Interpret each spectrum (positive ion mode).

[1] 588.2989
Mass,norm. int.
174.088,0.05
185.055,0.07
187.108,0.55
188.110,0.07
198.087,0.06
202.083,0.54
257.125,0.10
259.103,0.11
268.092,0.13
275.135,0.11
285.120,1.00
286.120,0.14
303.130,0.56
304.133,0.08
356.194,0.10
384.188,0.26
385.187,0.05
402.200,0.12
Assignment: C24H42N7O10+; most likely C24H41N7O10 as [M+H]+. No structure assigned. Likely class: Carboxylic acids and derivatives. Elutes at 0.7 min.
Fragment ions: 174.088 C6H12N3O3+ | 187.108 C8H15N2O3+ | 202.083 C7H12N3O4+ | 259.103 C8H19O9+ | 402.200 C16H28N5O7+

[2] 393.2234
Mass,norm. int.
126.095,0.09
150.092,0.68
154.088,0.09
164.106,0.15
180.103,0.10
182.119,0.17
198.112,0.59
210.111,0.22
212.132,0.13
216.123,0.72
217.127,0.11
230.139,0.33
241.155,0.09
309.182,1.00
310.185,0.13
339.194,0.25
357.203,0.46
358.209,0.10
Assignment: C17H33N2O8+; most likely C17H32N2O8 as [M+H]+. No structure assigned. Likely class: Carboxylic acids and derivatives. Elutes at 1.3 min.
Fragment ions: 150.092 C9H12NO+ | 180.103 C10H14NO2+ | 182.119 C10H16NO2+ | 212.132 C14H16N2+• | 216.123 C10H18NO4+ | 230.139 C11H20NO4+ | 241.155 C12H21N2O3+ | 309.182 C16H25N2O4+ loss of CH8O4 | 339.194 C17H27N2O5+ loss of 3 H2O | 357.203 C17H29N2O6+ loss of 2 H2O | 358.209 C17H30N2O6+•

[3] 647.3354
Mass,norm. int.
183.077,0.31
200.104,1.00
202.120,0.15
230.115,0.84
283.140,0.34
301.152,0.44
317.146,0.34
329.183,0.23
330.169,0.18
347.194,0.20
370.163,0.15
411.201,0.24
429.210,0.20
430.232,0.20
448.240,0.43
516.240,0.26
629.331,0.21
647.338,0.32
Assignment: C26H47N8O11+; most likely C26H46N8O11 as [M+H]+. No structure assigned. Likely class: Carboxylic acids and derivatives. Elutes at 1.1 min.
Fragment ions: 183.077 C8H11N2O3+ | 200.104 C8H14N3O3+ | 202.120 C8H16N3O3+ | 370.163 C16H24N3O7+ | 629.331 C26H45N8O10+ loss of H2O | 647.338 C26H47N8O11+ (precursor)
Ranked candidates for C26H46N8O11 [M+H]+: CC(C)CC(NC(=O)C(CO)NC(=O)C(CCC(N)=O)NC(=O)C(NC(=O)C(CCC(N)=O)NC(=O)C(C)N)C(C)O)C(=O)O (in silico), p=0.19 | not listed, p=0.81

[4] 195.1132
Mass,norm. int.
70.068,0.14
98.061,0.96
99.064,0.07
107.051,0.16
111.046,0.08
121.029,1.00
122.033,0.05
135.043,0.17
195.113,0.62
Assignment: Ion formula C10H15N2O2+; adduct and structure open. Elutes at 0.8 min.
Fragment ions: 98.061 C5H8NO+ loss of C5H7NO | 121.029 C7H5O2+ loss of C3H10N2 | 195.113 C10H15N2O2+ (precursor)

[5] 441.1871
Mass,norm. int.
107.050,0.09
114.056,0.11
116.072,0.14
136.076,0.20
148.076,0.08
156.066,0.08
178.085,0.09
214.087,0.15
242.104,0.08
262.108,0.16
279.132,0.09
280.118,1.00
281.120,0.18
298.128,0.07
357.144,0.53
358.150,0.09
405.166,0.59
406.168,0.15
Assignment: C20H29N2O9+; most likely C20H28N2O9 as [M+H]+. No structure assigned. Likely class: Carboxylic acids and derivatives. Elutes at 0.6 min.
Fragment ions: 107.050 C7H7O+ | 114.056 C5H8NO2+ | 116.072 C5H10NO2+ | 136.076 C8H10NO+ | 148.076 C9H10NO+ | 156.066 C7H10NO3+ | 214.087 C13H12NO2+ | 242.104 C11H16NO5+ | 262.108 C14H16NO4+ | 280.118 C14H18NO5+ | 298.128 C14H20NO6+ | 357.144 C16H23NO8+• | 405.166 C20H25N2O7+ loss of 2 H2O
Ranked candidates for C20H28N2O9 [M+H]+: O=C(CNC(Cc1ccc(O)cc1)C(=O)N1CCCC1C(=O)O)C(O)C(O)C(O)CO (in silico), p=0.07 | O=C(O)C1CCCN1C(=O)C(Cc1ccc(O)cc1)NCC1(O)OC(CO)C(O)C1O (in silico), p=0.06 | not listed, p=0.87

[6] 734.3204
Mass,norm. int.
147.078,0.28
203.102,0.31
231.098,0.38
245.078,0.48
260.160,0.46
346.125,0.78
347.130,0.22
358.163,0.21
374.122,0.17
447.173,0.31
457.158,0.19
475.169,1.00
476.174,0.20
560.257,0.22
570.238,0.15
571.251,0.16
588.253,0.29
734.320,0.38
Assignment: C29H48N7O15+; most likely C29H47N7O15 as [M+H]+. No structure assigned. Elutes at 1.1 min.
Fragment ions: 231.098 C9H15N2O5+ | 245.078 C9H13N2O6+ | 570.238 C19H36N7O13+ | 734.320 C29H48N7O15+ (precursor)

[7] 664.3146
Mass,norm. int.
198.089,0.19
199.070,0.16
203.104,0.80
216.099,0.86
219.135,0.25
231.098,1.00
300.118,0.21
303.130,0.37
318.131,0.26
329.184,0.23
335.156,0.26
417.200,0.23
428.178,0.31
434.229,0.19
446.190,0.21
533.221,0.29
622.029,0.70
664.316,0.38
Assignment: C26H46N7O13+; most likely C26H45N7O13 as [M+H]+. No structure assigned. Likely class: Carboxylic acids and derivatives. Elutes at 1.0 min.
Fragment ions: 198.089 C8H12N3O3+ | 203.104 C8H15N2O4+ | 216.099 C8H14N3O4+ | 219.135 C9H19N2O4+ | 231.098 C9H15N2O5+ | 329.184 C14H25N4O5+ | 533.221 C20H33N6O11+ | 664.316 C26H46N7O13+ (precursor)
Ranked candidates for C26H45N7O13 [M+H]+: CC(C)CC(NC(=O)C(CO)NC(=O)C(CCC(N)=O)NC(=O)C(CO)NC(=O)C(CCC(=O)O)NC(=O)C(N)C(C)O)C(=O)O (in silico), p=0.13 | not listed, p=0.87

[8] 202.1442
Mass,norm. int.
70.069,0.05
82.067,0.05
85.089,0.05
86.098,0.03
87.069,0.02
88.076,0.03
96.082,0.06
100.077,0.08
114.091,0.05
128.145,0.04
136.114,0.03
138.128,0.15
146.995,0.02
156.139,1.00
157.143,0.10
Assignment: Level 3: related to the [M+H]+ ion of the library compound, CC(C)CC(NCCCCCC(=O)O)C(=O)O, with -C2H4O (-44.0262 Da). Formula C10H19NO3, [M+H]+. Treat the relationship as a lead only. Elutes at 0.5 min.
Fragment ions: 88.076 C4H10NO+ | 96.082 C6H10N+ | 114.091 C6H12NO+ loss of C4H8O2 | 138.128 C9H16N+ loss of CH2O2 + H2O | 156.139 C9H18NO+ loss of CH2O2

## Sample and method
Source given for the study: food metagenome
Instrument: maXis
Material: food and beverage
Extract: ethanol
Method: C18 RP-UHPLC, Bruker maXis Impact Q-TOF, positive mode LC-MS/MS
Dataset: Global Foodomics dataset 3500
Keywords: food
